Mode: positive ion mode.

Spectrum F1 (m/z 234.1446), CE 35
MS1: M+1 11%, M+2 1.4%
60.0453 ... 44 = C2H6NO+ loss of C7H14N2O3
70.0659 ... 78 = C4H8N+ loss of C5H12N2O4
71.0499 ... 9 = C4H7O+ loss of C5H13N3O3
71.0694 ... 7
74.0242 ... 7 = C2H4NO2+ loss of C7H16N2O2
84.0450 ... 14 = C4H6NO+ loss of C5H14N2O3
84.0814 ... 96 = C5H10N+ loss of C4H10N2O4
97.0763 ... 5 = C5H9N2+ loss of C4H11NO4
101.0237 ... 17 = C4H5O3+ loss of C5H15N3O
101.0602 ... 8 = C5H9O2+ loss of C4H11N3O2
101.1077 ... 12 = C5H13N2+ loss of C4H7NO4
103.0306 ... 6
106.0503 ... 16 = C3H8NO3+ loss of C6H12N2O
115.0868 ... 100 = C5H11N2O+ loss of C4H9NO3
116.0709 ... 24 = C5H10NO2+ loss of C4H10N2O2
116.0902 ... 13
117.0934 ... 5
129.1023 ... 89 = C6H13N2O+ loss of C3H7NO3
130.0499 ... 8 = C5H8NO3+ loss of C4H12N2O
130.0864 ... 53 = C6H12NO2+ loss of C3H8N2O2
133.0972 ... 6 = C5H13N2O2+ loss of C4H7NO2
144.9929 ... 9
146.0270 ... 6
147.1128 ... 46 = C6H15N2O2+ loss of C3H5NO2
148.0605 ... 8 = C5H10NO4+ loss of C4H10N2
152.0704 ... 8 = C8H10NO2+ loss of CH10N2O2
169.0967 ... 4 = C8H13N2O2+ loss of CH7NO2
197.0921 ... 42
198.0756 ... 5
198.0950 ... 17
199.0964 ... 18
215.1024 ... 4
216.0862 ... 8
216.1342 ... 10 = C9H18N3O3+ loss of H2O
217.0850 ... 6
234.1445 ... 49 = precursor
What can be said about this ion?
Ion C9H20N3O4+, likely [M+H]+ of C9H19N3O4; structure open. Confidence 0.94. Retention time: 10.6 min.
Ranked candidates for C9H19N3O4 [M+H]+: Seryl-lysine, NCCCCC(NC(=O)C(N)CO)C(=O)O: 21%; not listed: 79%

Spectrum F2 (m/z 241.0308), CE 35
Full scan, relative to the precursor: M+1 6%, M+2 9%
74.0066 ... 16 = C2H4NS+ loss of C4H9NO4S
74.0243 ... 54 = C2H4NO2+ loss of C4H9NO2S2
88.0398 ... 2 = C3H6NO2+ loss of C3H7NO2S2
120.0115 ... 100 = C3H6NO2S+ loss of C3H7NO2S
121.0146 ... 2
122.0271 ... 48 = C3H8NO2S+ loss of C3H5NO2S
136.9725 ... 2 = C3H5O2S2+ loss of C3H8N2O2
151.9834 ... 100 = C3H6NO2S2+ loss of C3H7NO2
153.9992 ... 8 = C3H8NO2S2+ loss of C3H5NO2
177.9994 ... 4 = C5H8NO2S2+ loss of CH5NO2
195.0252 ... 8
241.0308 ... 20 = precursor
Which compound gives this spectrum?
Neutral formula C6H12N2O4S2 ([M+H]+); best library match Cystine, SMILES NC(CSSCC(N)C(=O)O)C(=O)O. Retention time: 10.4 min.

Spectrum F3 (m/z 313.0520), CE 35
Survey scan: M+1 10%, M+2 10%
74.0067 ... 9 = C2H4NS+
88.0398 ... 26 = C3H6NO2+
100.0222 ... 6 = C4H6NS+
101.0060 ... 2
105.0008 ... 2
120.0116 ... 100 = C3H6NO2S+ loss of C6H11NO4S
122.0272 ... 6 = C3H8NO2S+ loss of C6H9NO4S
128.0166 ... 6 = C5H6NOS+ loss of C4H11NO5S
129.0006 ... 9 = C5H5O2S+ loss of C4H12N2O4S
134.9568 ... 4
146.0270 ... 43 = C5H8NO2S+ loss of C4H9NO4S
147.0113 ... 4
156.9955 ... 3
174.0220 ... 15 = C6H8NO3S+ loss of C3H9NO3S
175.0060 ... 22 = C6H7O4S+ loss of C3H10N2O2S
177.9990 ... 11 = C5H8NO2S2+ loss of C4H9NO4
192.0324 ... 56 = C6H10NO4S+ loss of C3H7NO2S
205.9940 ... 29 = C6H8NO3S2+ loss of C3H9NO3
206.9785 ... 3
224.0044 ... 31 = C6H10NO4S2+ loss of C3H7NO2
225.0077 ... 2
295.0413 ... 4
313.0519 ... 4 = precursor
Annotation?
Ion C9H17N2O6S2+, likely [M+H]+ of C9H16N2O6S2; structure open. Confidence 1.00. Retention time: 12.3 min.

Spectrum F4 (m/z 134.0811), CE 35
55.0187 ... 2
56.0504 ... 4
59.0500 ... 3
70.0659 ... 5 = C4H8N+ loss of CH2O2 + H2O
71.0499 ... 5 = C4H7O+ loss of CH5NO2
73.0654 ... 5 = C4H9O+ loss of CH3NO2
74.0244 ... 100 = C2H4NO2+ loss of C3H8O
75.0276 ... 2
88.0398 ... 67 = C3H6NO2+ loss of C2H6O
98.0604 ... 27 = C5H8NO+ loss of 2 H2O
99.0445 ... 4 = C5H7O2+ loss of H2O + NH3
116.0344 ... 9
116.0707 ... 8 = C5H10NO2+ loss of H2O
117.0548 ... 5 = C5H9O3+ loss of NH3
134.0811 ... 7 = precursor
What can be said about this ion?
Ion C5H12NO3+, likely [M+H]+ of C5H11NO3; structure open. Confidence 0.99. Retention time: 10.2 min.

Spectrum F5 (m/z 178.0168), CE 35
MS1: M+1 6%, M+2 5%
58.9958 ... 4 = C2H3S+ loss of C3H5NO4
74.0245 ... 3
86.0064 ... 33 = C3H4NS+ loss of C2H4O4
86.9905 ... 4 = C3H3OS+ loss of C2H5NO3
88.0221 ... 11 = C3H6NS+ loss of C2H2O4
105.0008 ... 5 = C3H5O2S+ loss of C2H3NO2
132.0114 ... 100 = C4H6NO2S+ loss of CH2O2
133.0152 ... 3
178.0168 ... 5 = precursor
Annotation?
The ion is C5H8NO4S+. Confidence 1.00. Retention time: 11.2 min.

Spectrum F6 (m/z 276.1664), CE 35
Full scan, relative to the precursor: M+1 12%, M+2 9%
57.0707 ... 35 = C4H9+
59.0500 ... 65 = C3H7O+
60.0564 ... 28
70.0658 ... 100 = C4H8N+
71.0498 ... 5 = C4H7O+
71.0862 ... 27 = C5H11+
84.0449 ... 76 = C4H6NO+ loss of C6H16N4O3
84.0813 ... 76 = C5H10N+ loss of C5H12N4O4
85.1017 ... 23 = C6H13+ loss of C4H9N5O4
101.0712 ... 6 = C4H9N2O+ loss of C6H13N3O3
102.0553 ... 12 = C4H8NO2+ loss of C6H14N4O2
112.0872 ... 23 = C5H10N3+ loss of C5H12N2O4
113.0712 ... 7 = C5H9N2O+ loss of C5H13N3O3
115.0868 ... 9 = C5H11N2O+ loss of C5H11N3O3
116.0710 ... 7 = C5H10NO2+ loss of C5H12N4O2
129.0661 ... 9 = C5H9N2O2+ loss of C5H13N3O2
130.0498 ... 67 = C5H8NO3+ loss of C5H14N4O
130.0862 ... 31 = C6H12NO2+ loss of C4H10N4O2
134.0267 ... 5
140.0817 ... 5 = C6H10N3O+ loss of C4H12N2O3
147.0763 ... 24 = C5H11N2O3+ loss of C5H11N3O
148.0606 ... 4 = C5H10NO4+ loss of C5H12N4
157.1081 ... 5 = C6H13N4O+ loss of C4H9NO3
158.0923 ... 13 = C6H12N3O2+ loss of C4H10N2O2
159.0768 ... 4 = C6H11N2O3+ loss of C4H11N3O
175.1189 ... 35 = C6H15N4O2+ loss of C4H7NO2
195.0772 ... 9
195.1122 ... 8
213.0874 ... 6
213.1225 ... 18 = C8H15N5O2+•
217.1187 ... 9 = C9H17N2O4+ loss of CH5N3
223.0703 ... 5
241.0816 ... 21
258.1083 ... 8
259.1409 ... 18 = C10H19N4O4+ loss of NH3
276.1665 ... 83 = precursor
What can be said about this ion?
Ion C10H22N5O4+, likely [M+H]+ of C10H21N5O4; structure open. Confidence 0.94. Retention time: 10.2 min.
Ranked candidates for C10H21N5O4 [M+H]+: Arginylthreonine, CC(O)C(NC(=O)C(N)CCCNC(=N)N)C(=O)O: 22%; CC(O)C(N)C(=O)NC(CCCN=C(N)N)C(=O)O: 18%; not listed: 60%

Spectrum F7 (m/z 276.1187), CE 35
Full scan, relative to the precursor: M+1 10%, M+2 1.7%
56.0504 ... 4
57.0707 ... 28 = C4H9+
59.0500 ... 52 = C3H7O+
60.0564 ... 13
70.0658 ... 46 = C4H8N+
71.0862 ... 25 = C5H11+
83.0610 ... 5 = C4H7N2+ loss of C6H11NO6
84.0449 ... 77 = C4H6NO+ loss of C6H12N2O5
84.0813 ... 100 = C5H10N+ loss of C5H8N2O6
85.1018 ... 19 = C6H13+ loss of C4H5N3O6
101.0712 ... 5 = C4H9N2O+ loss of C6H9NO5
102.0552 ... 10 = C4H8NO2+ loss of C6H10N2O4
112.0872 ... 9 = C5H10N3+ loss of C5H8O6
115.0866 ... 5 = C5H11N2O+ loss of C5H7NO5
116.0709 ... 4 = C5H10NO2+ loss of C5H8N2O4
129.0660 ... 11 = C5H9N2O2+ loss of C5H9NO4
129.1022 ... 4 = C6H13N2O+ loss of C4H5NO5
130.0499 ... 67 = C5H8NO3+ loss of C5H10N2O3
130.0863 ... 38 = C6H12NO2+ loss of C4H6N2O4
147.0763 ... 25 = C5H11N2O3+ loss of C5H7NO3
148.0603 ... 3
157.1081 ... 4
158.0923 ... 6 = C6H12N3O2+ loss of C4H6O4
168.0653 ... 3
175.1186 ... 19
195.0767 ... 5 = C9H11N2O3+ loss of CH7NO3
195.1129 ... 6
212.1025 ... 4
213.0895 ... 4
213.1229 ... 22
223.0707 ... 7
231.1338 ... 3
240.0975 ... 4
241.0811 ... 21
258.1085 ... 12 = C10H16N3O5+ loss of H2O
259.1378 ... 7
Identity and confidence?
The ion is C10H18N3O6+. Confidence 0.98. Retention time: 10.2 min.

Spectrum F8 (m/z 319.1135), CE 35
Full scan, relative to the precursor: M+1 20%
84.0450 ... 30 = C4H6NO+
102.0554 ... 27 = C4H8NO2+
110.0716 ... 2
130.0500 ... 100 = C5H8NO3+ loss of C7H11NO5
131.0536 ... 3
148.0604 ... 22 = C5H10NO4+ loss of C7H9NO4
168.0654 ... 15 = C8H10NO3+ loss of C4H9NO5
172.0605 ... 7 = C7H10NO4+ loss of C5H9NO4
196.0605 ... 5 = C9H10NO4+ loss of C3H9NO4
214.0708 ... 20 = C9H12NO5+ loss of C3H7NO3
259.0922 ... 4
273.1079 ... 2
What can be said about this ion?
Ion C12H19N2O8+, likely [M+H]+ of C12H18N2O8; structure open. Confidence 0.99. Retention time: 11.9 min.
Ranked candidates for C12H18N2O8 [M+H]+: CC(=O)NC(CCC(=O)NC(CCC(=O)O)C(=O)O)C(=O)O (in silico): 19%; CC(=O)NC(CCC(=O)O)C(=O)NC(CCC(=O)O)C(=O)O: 4%; not listed: 77%

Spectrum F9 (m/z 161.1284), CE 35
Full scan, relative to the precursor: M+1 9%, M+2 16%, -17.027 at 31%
70.0295 ... 3
70.0658 ... 3
72.0451 ... 4
72.0815 ... 3
74.0883 ... 3
84.0814 ... 100 = C5H10N+ loss of C2H7NO2
85.0846 ... 3
91.1145 ... 5
116.0167 ... 6
144.1019 ... 41 = C7H14NO2+ loss of NH3
145.1053 ... 2
161.1284 ... 4 = precursor
Which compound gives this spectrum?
The ion is C7H17N2O2+. Confidence 1.00. Retention time: 11.0 min.

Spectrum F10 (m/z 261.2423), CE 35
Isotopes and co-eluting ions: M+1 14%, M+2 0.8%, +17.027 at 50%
57.0708 ... 35 = C4H9+
59.0500 ... 100 = C3H7O+
71.0863 ... 34 = C5H11+ loss of C10H22O3
84.0815 ... 3
85.1018 ... 30 = C6H13+ loss of C9H20O3
103.0757 ... 45 = C5H11O2+ loss of C10H22O
121.0860 ... 4
Which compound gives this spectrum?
Ion C15H33O3+, likely [M+H]+ of C15H32O3; structure open. Confidence 0.97. Retention time: 12.9 min.
Ranked candidates for C15H32O3 [M+H]+: 1-[2-(2-methoxyethoxy)ethoxy]decane, CCCCCCCCCCOCCOCCOC: 41%; not listed: 59%

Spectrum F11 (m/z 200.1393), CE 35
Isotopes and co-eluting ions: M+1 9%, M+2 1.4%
57.0708 ... 4 = C4H9+ loss of C5H9N3O2
69.0706 ... 3
74.0972 ... 18 = C4H12N+ loss of C5H6N2O2
84.0813 ... 18 = C5H10N+ loss of C4H8N2O2
99.0557 ... 36 = C4H7N2O+ loss of C5H11NO
100.0761 ... 6 = C5H10NO+ loss of C4H8N2O
110.0966 ... 2
112.0762 ... 4 = C6H10NO+ loss of C3H8N2O
127.0503 ... 13 = C5H7N2O2+ loss of C4H11N
129.1022 ... 2
155.1179 ... 19 = C8H15N2O+ loss of CH3NO
183.1129 ... 100 = C9H15N2O2+ loss of NH3
184.1166 ... 5
200.1393 ... 48 = precursor
Annotation?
The ion is C9H18N3O2+. Confidence 0.99. Retention time: 12.3 min.
Ranked candidates for C9H17N3O2 [M+H]+: 3-(4-aminobutyl)-6-methylpiperazine-2,5-dione, CC1NC(=O)C(CCCCN)NC1=O: 27%; not listed: 73%

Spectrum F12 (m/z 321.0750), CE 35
84.0450 ... 38 = C4H6NO+
100.0220 ... 9 = C4H6NS+
102.0554 ... 27 = C4H8NO2+
105.0009 ... 3
130.0500 ... 100 = C5H8NO3+ loss of C6H9NO4S
131.0534 ... 4
146.0270 ... 39 = C5H8NO2S+ loss of C6H9NO5
148.0604 ... 21 = C5H10NO4+ loss of C6H7NO3S
168.0656 ... 16 = C8H10NO3+ loss of C3H7NO4S
174.0671 ... 8
196.0608 ... 4
214.0708 ... 16 = C9H12NO5+ loss of C2H5NO2S
259.0925 ... 3
277.1019 ... 2
Which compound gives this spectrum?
The ion is C11H17N2O7S+. Likely class: Carboxylic acids and derivatives. Confidence 0.96. Retention time: 11.8 min.

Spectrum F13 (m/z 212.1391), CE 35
58.0660 ... 6 = C3H8N+ loss of C7H10N2O2
59.0500 ... 4 = C3H7O+ loss of C7H11N3O
70.0659 ... 5 = C4H8N+ loss of C6H10N2O2
72.0815 ... 22 = C4H10N+ loss of C6H8N2O2
88.0762 ... 3
90.0918 ... 51 = C4H12NO+ loss of C6H6N2O
98.0605 ... 3
123.0111 ... 40
125.0708 ... 5 = C6H9N2O+ loss of C4H9NO
167.1178 ... 14 = C9H15N2O+ loss of CH3NO
168.0689 ... 15
195.1128 ... 100 = C10H15N2O2+ loss of NH3
196.1169 ... 6
212.1369 ... 20
What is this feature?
The ion is C10H18N3O2+. Confidence 0.94. Retention time: 11.1 min.
Ranked candidates: NCCCC1NC(=O)C2CCCN2C1=O as [M+H]+: 14%; O=C1C2CCCN2C(=O)C2CCCN12 as [M+NH4]+: 5%; not listed: 81%

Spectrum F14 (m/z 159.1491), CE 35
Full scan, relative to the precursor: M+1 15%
57.0343 ... 7 = C3H5O+ loss of C5H14N2
69.0706 ... 4
70.0659 ... 17 = C4H8N+ loss of C4H11NO
72.0452 ... 7 = C3H6NO+ loss of C5H13N
72.0815 ... 15 = C4H10N+ loss of C4H9NO
74.0607 ... 3
74.0883 ... 2
84.0814 ... 10 = C5H10N+ loss of C3H9NO
86.0606 ... 15 = C4H8NO+ loss of C4H11N
86.0970 ... 100 = C5H12N+ loss of C3H7NO
89.1080 ... 8 = C4H13N2+ loss of C4H6O
91.1146 ... 5
103.1234 ... 5 = C5H15N2+ loss of C3H4O
113.0714 ... 4
114.0551 ... 5
115.1233 ... 2
142.1227 ... 46 = C8H16NO+ loss of NH3
143.1264 ... 5
159.1491 ... 45 = precursor
What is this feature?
[M+H]+ of C8H18N2O: C3:0 Cadaverine, CCC(=O)NCCCCCN. Likely class: Carboxylic acids and derivatives. Confidence 0.94. Retention time: 10.5 min.
Ranked candidates for C8H18N2O [M+H]+: C3:0 Cadaverine, CCC(=O)NCCCCCN: 94%; not listed: 6%

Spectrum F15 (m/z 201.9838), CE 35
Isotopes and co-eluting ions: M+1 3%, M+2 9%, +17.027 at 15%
74.0066 ... 41 = C2H4NS+ loss of CH4O5S
92.0169 ... 4 = C2H6NOS+ loss of CH2O4S
120.0116 ... 100 = C3H6NO2S+ loss of H2O3S
122.0272 ... 6 = C3H8NO2S+ loss of SO3
201.9839 ... 5 = precursor
Best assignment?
C3H7NO5S2, seen as [M+H]+. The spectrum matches Cysteine-S-sulfate, NC(CSS(=O)(=O)O)C(=O)O (MSI level 2). Retention time: 11.6 min.

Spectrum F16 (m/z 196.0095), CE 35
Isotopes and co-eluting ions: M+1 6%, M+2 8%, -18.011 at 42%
58.9958 ... 5 = C2H3S+ loss of C3H7NO3S
72.0815 ... 4 = C4H10N+ loss of CO3S2
73.0291 ... 10 = C3H5O2+ loss of C2H5NOS2
74.0066 ... 34 = C2H4NS+ loss of C3H6O3S
74.0243 ... 15 = C2H4NO2+ loss of C3H6OS2
78.9677 ... 68 = CH3S2+ loss of C4H7NO3
86.9905 ... 9 = C3H3OS+ loss of C2H7NO2S
90.0465 ... 4
91.0499 ... 14
92.0169 ... 4
102.0287 ... 11
102.0554 ... 4
104.0243 ... 4
105.0007 ... 10 = C3H5O2S+ loss of C2H5NOS
105.9786 ... 5 = C2H4NS2+ loss of C3H6O3
106.9623 ... 43 = C2H3OS2+ loss of C3H7NO2
120.0115 ... 100 = C3H6NO2S+ loss of C2H4OS
122.0272 ... 15 = C3H8NO2S+ loss of C2H2OS
131.9937 ... 6 = C4H6NS2+ loss of CH2O2 + H2O
148.0336 ... 34
149.0275 ... 2
149.0373 ... 12
150.0043 ... 7 = C4H8NOS2+ loss of CH2O2
150.0295 ... 11
151.9836 ... 16 = C3H6NO2S2+ loss of C2H4O
177.9993 ... 13 = C5H8NO2S2+ loss of H2O
178.9831 ... 14 = C5H7O3S2+ loss of NH3
196.0103 ... 8 = precursor
What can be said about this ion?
Ion C5H10NO3S2+, likely [M+H]+ of C5H9NO3S2; structure open. Likely class: Carboxylic acids and derivatives. Confidence 0.84. Retention time: 10.4 min.
Ranked candidates for C5H9NO3S2 [M+H]+: NC(CSSCC=O)C(=O)O (in silico): 17%; 3-(acetyldisulfanyl)-2-aminopropanoic acid, CC(=O)SSCC(N)C(=O)O: 3%; not listed: 80%

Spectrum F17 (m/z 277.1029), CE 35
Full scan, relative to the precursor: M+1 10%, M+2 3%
56.0503 ... 2 = C3H6N+
84.0450 ... 100 = C4H6NO+ loss of C6H11NO6
85.0288 ... 2 = C4H5O2+ loss of C6H12N2O5
85.0482 ... 2
102.0553 ... 40 = C4H8NO2+ loss of C6H9NO5
130.0499 ... 78 = C5H8NO3+ loss of C5H9NO4
148.0603 ... 72 = C5H10NO4+ loss of C5H7NO3
168.0655 ... 12 = C8H10NO3+ loss of C2H7NO4
196.0610 ... 4 = C9H10NO4+ loss of CH7NO3
214.0709 ... 12 = C9H12NO5+ loss of CH5NO2
242.0655 ... 3
260.0762 ... 8
277.1028 ... 5 = precursor
What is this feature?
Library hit: .gamma.-Glutamyl-L-glutamic Acid; C10H16N2O7; [M+H]+; NC(CCC(=O)NC(CCC(=O)O)C(=O)O)C(=O)O. Retention time: 12.0 min.

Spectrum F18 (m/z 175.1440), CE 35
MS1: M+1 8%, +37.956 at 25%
70.0656 ... 3 = C4H8N+ loss of C4H11NO2
84.0814 ... 100 = C5H10N+ loss of C3H9NO2
85.0847 ... 3
130.0863 ... 67 = C6H12NO2+ loss of C2H7N
130.1228 ... 16 = C7H16NO+ loss of CH3NO
131.0899 ... 3
158.1177 ... 2 = C8H16NO2+ loss of NH3
175.1441 ... 47 = precursor
Best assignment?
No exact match. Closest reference: N-Methyllysine, CNCCCCC(N)C(=O)O ([M+H]+ 161.1285), shifted by +14.0157 (+CH2). Likely C8H18N2O2, observed as [M+H]+. Likely change: one more CH2 (methylated form or homolog). Retention time: 12.4 min.

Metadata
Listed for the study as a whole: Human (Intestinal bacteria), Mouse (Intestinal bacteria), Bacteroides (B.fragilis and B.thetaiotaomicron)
Instrument: Thermo Q-Exactive HF
Time: 24 h
Material: microbial cells
Treatment: 13C-labelled inulin tracer
Method: HILIC-HRMS
Run details: sample source: Human feces
Dataset: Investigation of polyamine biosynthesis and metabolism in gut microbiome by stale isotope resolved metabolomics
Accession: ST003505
